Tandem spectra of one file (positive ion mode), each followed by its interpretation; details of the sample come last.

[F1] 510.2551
69.0341:12[C4H5O+] 81.0341:17[C5H5O+] 85.0291:56[C4H5O2+] 91.0550:29[C7H7+] 93.0705:7[C7H9+] 97.0291:20[C5H5O2+] 99.0447:7[C5H7O2+] 105.0705:30[C8H9+] 109.0290:12[C6H5O2+] 109.1015:7[C8H13+] 127.0395:27[C6H7O3+] 133.1016:100[C10H13+] 134.1048:14 145.0496:13[C6H9O4+] 187.0599:21 191.1435:16[C13H19O+] 209.1543:49[C13H21O2+] 510.2547:24[C22H40NO12+ precursor]
Result: Likely formula C22H36O12 ([M+NH4]+, ion C22H40NO12+). Elutes at 6.3 min.

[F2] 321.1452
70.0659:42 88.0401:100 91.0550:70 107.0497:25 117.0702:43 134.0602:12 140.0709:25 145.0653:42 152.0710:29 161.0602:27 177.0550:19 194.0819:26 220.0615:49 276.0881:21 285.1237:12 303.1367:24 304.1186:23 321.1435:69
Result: Unknown. Elutes at 6.3 min.

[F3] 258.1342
57.0708:34[C4H9+] 70.0660:52[C4H8N+] 81.0344:7[C5H5O+] 84.0816:59[C5H10N+] 100.0761:27[C5H10NO+] 107.0498:100[C7H7O+] 109.0653:12[C7H9O+] 112.0763:78[C6H10NO+] 121.0651:18[C8H9O+] 129.1025:28 130.0866:13[C6H12NO2+] 152.0569:14[C4H10NO5+] 152.1071:14[C9H14NO+] 164.0568:16[C5H10NO5+ loss of C7H10] 175.1082:33 222.0590:16 240.1218:11 242.0820:13
Result: Formula C12H19NO5 ([M+H]+), rings plus double bonds: 4. No structure assigned. Elutes at 6.3 min.

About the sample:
Species: Cyrtopodium glutiniferum
Acquired on: Q Exactive Plus
Preparation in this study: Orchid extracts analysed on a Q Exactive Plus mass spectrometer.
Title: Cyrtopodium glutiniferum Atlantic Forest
